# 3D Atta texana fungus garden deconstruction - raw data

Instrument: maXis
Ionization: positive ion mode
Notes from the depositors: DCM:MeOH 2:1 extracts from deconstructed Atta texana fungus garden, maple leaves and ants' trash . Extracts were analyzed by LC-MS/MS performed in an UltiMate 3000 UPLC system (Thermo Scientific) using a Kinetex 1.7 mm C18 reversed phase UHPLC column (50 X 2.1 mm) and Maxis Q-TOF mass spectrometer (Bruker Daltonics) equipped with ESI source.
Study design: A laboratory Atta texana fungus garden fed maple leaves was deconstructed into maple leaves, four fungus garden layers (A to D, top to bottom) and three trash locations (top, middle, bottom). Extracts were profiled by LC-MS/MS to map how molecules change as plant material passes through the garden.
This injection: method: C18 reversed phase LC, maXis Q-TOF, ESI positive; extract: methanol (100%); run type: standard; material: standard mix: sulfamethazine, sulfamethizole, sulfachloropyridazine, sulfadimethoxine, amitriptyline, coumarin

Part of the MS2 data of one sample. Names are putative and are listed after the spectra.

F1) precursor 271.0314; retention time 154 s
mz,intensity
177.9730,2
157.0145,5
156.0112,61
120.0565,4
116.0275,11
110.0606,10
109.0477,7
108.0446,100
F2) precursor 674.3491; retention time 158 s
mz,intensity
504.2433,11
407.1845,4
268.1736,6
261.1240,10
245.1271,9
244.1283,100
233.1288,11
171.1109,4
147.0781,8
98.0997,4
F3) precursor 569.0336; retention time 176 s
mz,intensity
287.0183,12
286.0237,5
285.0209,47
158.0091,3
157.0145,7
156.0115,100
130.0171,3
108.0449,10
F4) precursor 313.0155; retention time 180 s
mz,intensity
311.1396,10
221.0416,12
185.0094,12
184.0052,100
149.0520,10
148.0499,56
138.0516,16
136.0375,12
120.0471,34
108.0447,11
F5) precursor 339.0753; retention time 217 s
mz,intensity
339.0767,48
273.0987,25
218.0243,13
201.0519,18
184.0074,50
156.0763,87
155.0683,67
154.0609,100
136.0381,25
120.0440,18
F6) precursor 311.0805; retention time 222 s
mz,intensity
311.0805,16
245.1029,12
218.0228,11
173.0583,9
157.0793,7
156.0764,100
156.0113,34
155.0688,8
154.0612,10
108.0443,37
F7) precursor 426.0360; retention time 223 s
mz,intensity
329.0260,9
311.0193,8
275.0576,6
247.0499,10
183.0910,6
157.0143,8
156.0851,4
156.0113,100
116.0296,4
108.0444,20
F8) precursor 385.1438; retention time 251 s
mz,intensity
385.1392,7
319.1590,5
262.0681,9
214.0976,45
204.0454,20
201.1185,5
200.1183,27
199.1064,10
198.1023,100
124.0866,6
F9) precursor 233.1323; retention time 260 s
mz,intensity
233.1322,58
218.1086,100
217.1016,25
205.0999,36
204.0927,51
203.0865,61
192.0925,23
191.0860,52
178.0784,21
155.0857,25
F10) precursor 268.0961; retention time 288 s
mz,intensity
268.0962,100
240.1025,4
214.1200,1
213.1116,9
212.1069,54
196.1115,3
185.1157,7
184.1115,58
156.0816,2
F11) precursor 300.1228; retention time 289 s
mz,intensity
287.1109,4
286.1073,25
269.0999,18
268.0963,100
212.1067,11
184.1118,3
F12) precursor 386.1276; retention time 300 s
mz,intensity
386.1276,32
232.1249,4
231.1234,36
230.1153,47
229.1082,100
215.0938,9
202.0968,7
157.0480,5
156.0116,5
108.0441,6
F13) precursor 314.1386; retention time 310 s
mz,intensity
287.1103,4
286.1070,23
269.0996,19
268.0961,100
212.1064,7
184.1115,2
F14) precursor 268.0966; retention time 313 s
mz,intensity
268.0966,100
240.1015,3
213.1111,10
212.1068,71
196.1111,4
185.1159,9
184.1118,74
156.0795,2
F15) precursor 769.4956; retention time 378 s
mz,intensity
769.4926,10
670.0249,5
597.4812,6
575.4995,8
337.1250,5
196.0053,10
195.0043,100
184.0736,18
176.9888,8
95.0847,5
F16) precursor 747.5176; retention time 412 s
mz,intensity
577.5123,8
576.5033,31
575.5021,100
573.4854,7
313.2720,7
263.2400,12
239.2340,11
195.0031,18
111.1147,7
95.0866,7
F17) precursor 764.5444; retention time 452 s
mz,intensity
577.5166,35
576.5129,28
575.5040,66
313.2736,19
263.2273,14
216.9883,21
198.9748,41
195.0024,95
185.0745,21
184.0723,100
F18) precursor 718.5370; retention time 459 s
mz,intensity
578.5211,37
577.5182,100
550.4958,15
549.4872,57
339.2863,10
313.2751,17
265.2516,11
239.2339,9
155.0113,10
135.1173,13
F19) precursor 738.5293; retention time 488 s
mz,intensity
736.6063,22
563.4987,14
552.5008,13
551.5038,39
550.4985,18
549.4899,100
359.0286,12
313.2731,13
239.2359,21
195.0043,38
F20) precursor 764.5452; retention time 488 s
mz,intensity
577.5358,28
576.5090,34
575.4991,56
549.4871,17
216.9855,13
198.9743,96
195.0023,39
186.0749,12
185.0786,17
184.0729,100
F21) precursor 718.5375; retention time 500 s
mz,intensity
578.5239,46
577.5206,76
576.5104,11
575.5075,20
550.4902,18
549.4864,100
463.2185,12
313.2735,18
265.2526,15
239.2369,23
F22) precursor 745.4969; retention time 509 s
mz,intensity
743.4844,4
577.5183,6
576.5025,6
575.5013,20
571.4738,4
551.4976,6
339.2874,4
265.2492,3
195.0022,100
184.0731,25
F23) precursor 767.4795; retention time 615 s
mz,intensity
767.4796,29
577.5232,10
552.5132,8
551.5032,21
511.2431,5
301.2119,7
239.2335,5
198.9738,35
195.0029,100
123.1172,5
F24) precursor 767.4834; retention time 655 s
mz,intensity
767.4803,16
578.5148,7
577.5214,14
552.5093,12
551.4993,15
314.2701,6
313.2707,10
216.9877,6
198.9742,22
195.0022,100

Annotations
F1 (271.0314): Tentative: sulfamethizole (C9H10N4O2S2, [M+H]+), Cc1nnc(NS(=O)(=O)c2ccc(N)cc2)s1, or a close isomer. Class: Benzenoids > Benzene and substituted derivatives.
Annotated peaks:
- 177.9730: C3H4N3O2S2+ (loss of C6H7N)
- 156.0112: C6H6NO2S+ (loss of C3H5N3S)
- 116.0275: C3H6N3S+ (loss of C6H5NO2S)
- 110.0606: C6H8NO+ (loss of C3H3N3OS2)
- 108.0446: C6H6NO+ (loss of C3H5N3OS2)
F2 (674.3491): Likely formula C32H47N7O9 ([M+H]+, ion C32H48N7O9+).
Annotated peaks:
- 407.1845: C25H27O5+
- 261.1240: C14H17N2O3+
- 244.1283: C10H18N3O4+
- 233.1288: C13H17N2O2+
Chance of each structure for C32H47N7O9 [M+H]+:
- CC(N)C(=O)NC(C(=O)N1CCCC1C(=O)NC(Cc1ccc(O)cc1)C(=O)N1CCCC1C(=O)NC(CCC(N)=O)C(=O)O)C(C)C (51%)
- something else (49%)
F3 (569.0336): Ion formula C20H19Cl2N8O4S2+; adduct and structure open. Likely class: Benzene and substituted derivatives.
Annotated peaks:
- 156.0115: C6H6NO2S+
- 108.0449: C6H6NO+
Chance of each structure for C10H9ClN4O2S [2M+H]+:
- Sulfachloropyridazine, Nc1ccc(S(=O)(=O)Nc2ccc(Cl)nn2)cc1 (30%)
- Sulfaclozine, Nc1ccc(S(=O)(=O)Nc2cncc(Cl)n2)cc1 (12%)
- something else (58%)
F4 (313.0155): Likely formula C11H9ClN4O3S ([M+H]+, ion C11H10ClN4O3S+). Likely class: Benzene and substituted derivatives.
Annotated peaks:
- 148.0499: C7H6N3O+ (loss of C4H4ClNO2S)
- 136.0375: C5H4N4O+•
- 108.0447: C6H6NO+
Chance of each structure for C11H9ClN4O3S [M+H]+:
- N-[4-[(6-chloropyridazin-3-yl)sulfamoyl]phenyl]formamide, O=CNc1ccc(S(=O)(=O)Nc2ccc(Cl)nn2)cc1 (in silico) (23%)
- something else (77%)
F5 (339.0753): Likely formula C13H14N4O5S ([M+H]+, ion C13H15N4O5S+). Likely class: Benzene and substituted derivatives.
Annotated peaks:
- 339.0767: C13H15N4O5S+ precursor
- 273.0987: C13H13N4O3+ (loss of H2O2S)
- 218.0243: C8H10O5S+•
- 156.0763: C6H10N3O2+ (loss of C7H5NO3S)
- 155.0683: C6H9N3O2+•
- 154.0609: C6H8N3O2+ (loss of C7H7NO3S)
- 136.0381: C5H4N4O+•
- 120.0440: C7H6NO+
Chance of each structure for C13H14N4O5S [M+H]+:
- COc1cc(NS(=O)(=O)c2ccc(NC=O)cc2)nc(OC)n1 (49%)
- COc1cc(OC)nc(NS(=O)(=O)c2ccc(NC=O)cc2)n1 (in silico) (6%)
- something else (45%)
F6 (311.0805): Ion formula C12H15N4O4S+; adduct and structure open. Likely class: Benzene and substituted derivatives.
Annotated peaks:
- 311.0805: C12H15N4O4S+ precursor
- 245.1029: C12H13N4O2+ (loss of H2O2S)
- 218.0228: C6H8N3O4S+ (loss of C6H7N)
- 156.0764: C6H10N3O2+ (loss of C6H5NO2S)
- 156.0113: C6H6NO2S+ (loss of C6H9N3O2)
- 154.0612: C6H8N3O2+ (loss of C6H7NO2S)
- 108.0443: C6H6NO+
F7 (426.0360): Likely formula C15H15N5O4S3 ([M+H]+, ion C15H16N5O4S3+). Likely class: Benzene and substituted derivatives.
Annotated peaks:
- 247.0499: C7H11N4O4S+ (loss of C8H5NS2)
- 156.0113: C6H6NO2S+
- 108.0444: C6H6NO+
Chance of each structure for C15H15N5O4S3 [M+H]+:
- Cc1nnc(NS(=O)(=O)c2ccc(NS(=O)(=O)c3ccc(N)cc3)cc2)s1 (in silico) (22%)
- something else (78%)
F8 (385.1438): Likely formula C18H20N6O2S ([M+H]+, ion C18H21N6O2S+). Likely class: Benzene and substituted derivatives.
Annotated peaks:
- 385.1392: C18H21N6O2S+ precursor
- 214.0976: C12H12N3O+ (loss of C6H9N3OS)
- 204.0454: C9H8N4S+•
- 200.1183: C12H14N3+ (loss of C6H7N3O2S)
- 124.0866: C6H10N3+
Chance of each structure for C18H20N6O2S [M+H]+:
- Cc1cc(C)nc(Nc2ccc(S(=O)(=O)Nc3nc(C)cc(C)n3)cc2)n1 (in silico) (23%)
- something else (77%)
F9 (233.1323): Ion formula C18H17+; adduct and structure open. Likely class: Dibenzocycloheptenes.
Annotated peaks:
- 233.1322: C18H17+ precursor
- 218.1086: C17H14+•
- 217.1016: C17H13+ (loss of CH4)
- 205.0999: C16H13+ (loss of C2H4)
- 204.0927: C16H12+•
- 192.0925: C15H12+•
- 191.0860: C15H11+ (loss of C3H6)
- 178.0784: C14H10+•
- 155.0857: C12H11+ (loss of C6H6)
F10 (268.0961): Ion formula C16H14NO3+; adduct and structure open. Likely class: Coumarins and derivatives.
Annotated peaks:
- 268.0962: C16H14NO3+ precursor
- 240.1025: C15H14NO2+ (loss of CO)
- 212.1069: C14H14NO+ (loss of C2O2)
- 196.1115: C14H14N+ (loss of C2O3)
- 184.1115: C13H14N+ (loss of C3O3)
Chance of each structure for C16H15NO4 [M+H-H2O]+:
- Coumarin 343, O=C(O)c1cc2cc3c4c(c2oc1=O)CCCN4CCC3 (30%)
- something else (70%)
F11 (300.1228): Likely formula C17H17NO4 ([M+H]+, ion C17H18NO4+). Likely class: Coumarins and derivatives.
Annotated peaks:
- 286.1073: C16H16NO4+ (loss of CH2)
- 268.0963: C16H14NO3+ (loss of CH4O)
- 212.1067: C14H14NO+ (loss of C3H4O3)
Chance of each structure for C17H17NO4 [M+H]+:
- COC(=O)c1cc2cc3c4c(c2oc1=O)CCCN4CCC3 (in silico) (20%)
- something else (80%)
F12 (386.1276): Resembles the [M+H]+ spectrum of Sulfapyrazole (Cc1cc(NS(=O)(=O)c2ccc(N)cc2)n(-c2ccccc2)n1, m/z 329.1067); the precursor differs by +C2H3NO. Ion C18H20N5O3S+, neutral C18H19N5O3S. The scaffold is a hypothesis.
Annotated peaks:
- 386.1276: C18H20N5O3S+ precursor
- 231.1234: C12H15N4O+ (loss of C6H5NO2S)
- 230.1153: C12H14N4O+•
- 229.1082: C12H13N4O+ (loss of C6H7NO2S)
- 202.0968: C11H12N3O+ (loss of C7H8N2O2S)
- 156.0116: C6H6NO2S+
- 108.0441: C6H6NO+
F13 (314.1386): Best structure, with high confidence: Coumarin 314, CCOC(=O)c1cc2cc3c4c(c2oc1=O)CCCN4CCC3 (C18H19NO4, [M+H]+). Likely class: Coumarins and derivatives.
Annotated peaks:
- 286.1070: C16H16NO4+ (loss of C2H4)
- 268.0961: C16H14NO3+ (loss of C2H6O)
- 212.1064: C14H14NO+ (loss of C4H6O3)
Chance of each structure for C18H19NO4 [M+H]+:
- Coumarin 314, CCOC(=O)c1cc2cc3c4c(c2oc1=O)CCCN4CCC3 (93%)
- something else (7%)
F14 (268.0966): Ion formula C16H14NO3+; adduct and structure open. Likely class: Coumarins and derivatives.
Annotated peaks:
- 268.0966: C16H14NO3+ precursor
- 212.1068: C14H14NO+ (loss of C2O2)
- 196.1111: C14H14N+ (loss of C2O3)
- 184.1118: C13H14N+ (loss of C3O3)
F15 (769.4956): Likely formula C40H75O10P ([M+Na]+, ion C40H75NaO10P+). Likely class: Glycerophospholipids.
Annotated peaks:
- 769.4926: C40H75NaO10P+ precursor
- 575.4995: C35H68NaO4+ (loss of C5H7O6P)
- 184.0736: C9H12O4+•
- 95.0847: C7H11+
F16 (747.5176): Tentative composition C40H76O10P+.
Annotated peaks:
- 575.5021: C37H67O4+ (loss of C3H9O6P)
- 573.4854: C37H65O4+ (loss of C3H11O6P)
- 313.2720: C19H37O3+
F17 (764.5444): Ion formula C40H79NO10P+; adduct and structure open. Likely class: Glycerophospholipids.
Annotated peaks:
- 577.5166: C37H69O4+ (loss of C3H10NO6P)
- 576.5129: C33H71NO4P+ (loss of C7H8O6)
- 575.5040: C37H67O4+ (loss of C3H12NO6P)
- 313.2736: C19H37O3+
- 216.9883: C7H6O6P+
- 184.0723: C5H15NO4P+
F18 (718.5370): Ion formula C39H77NO8P+; adduct and structure open. Likely class: Glycerophospholipids.
Annotated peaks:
- 577.5182: C37H69O4+ (loss of C2H8NO4P)
- 549.4872: C35H65O4+ (loss of C4H12NO4P)
- 313.2751: C22H35N+•
- 265.2516: C18H33O+
- 135.1173: C10H15+
F19 (738.5293): Lipid: PG 32:1 (C38H73O10P, [M+NH4]+). Sum composition; the individual chains are not resolved.
Annotated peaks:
- 552.5008: C34H66NO4+ (loss of C4H11O6P)
- 551.5038: C35H67O4+ (loss of C3H10NO6P)
- 549.4899: C35H65O4+ (loss of C3H12NO6P)
- 313.2731: C19H37O3+
- 239.2359: C16H31O+
- 195.0043: C5H8O6P+
F20 (764.5452): Formula only (level 4): ion C40H79NO10P+; adduct uncertain.
Annotated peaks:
- 576.5090: C33H71NO4P+ (loss of C7H8O6)
- 549.4871: C35H65O4+
- 184.0729: C5H15NO4P+
F21 (718.5375): Fragments are those of a phosphatidylethanolamine. Mass fits PE 34:1, C39H76NO8P, as [M+H]+.
Annotated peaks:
- 578.5239: C33H73NO4P+ (loss of C6H4O4)
- 577.5206: C37H69O4+ (loss of C2H8NO4P)
- 576.5104: C33H71NO4P+ (loss of C6H6O4)
- 549.4864: C35H65O4+ (loss of C4H12NO4P)
- 313.2735: C19H37O3+
- 265.2526: C18H33O+
- 239.2369: C16H31O+
F22 (745.4969): C38H75O10P, [M+Na]+: PG 32:0 or an isomer (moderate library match). Sum composition; the individual chains are not resolved. (phosphatidylglycerol (or its isomer BMP)).
Annotated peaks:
- 551.4976: C33H68NaO4+ (loss of C5H7O6P)
- 195.0022: C3H9NaO6P+
- 184.0731: C9H12O4+•
F23 (767.4795): Likely formula C40H73O10P ([M+Na]+, ion C40H73NaO10P+). Likely class: Glycerophospholipids.
Annotated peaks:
- 767.4796: C40H73NaO10P+ precursor
- 511.2431: C24H41NaO8P+
- 195.0029: C3H9NaO6P+
- 123.1172: C9H15+
F24 (767.4834): Likely formula C40H73O10P ([M+Na]+, ion C40H73NaO10P+). Likely class: Glycerophospholipids.
Annotated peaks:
- 767.4803: C40H73NaO10P+ precursor
- 577.5214: C37H69O4+ (loss of C3H4NaO6P)
- 551.4993: C33H68NaO4+
- 216.9877: C5H7NaO6P+
- 195.0022: C3H9NaO6P+
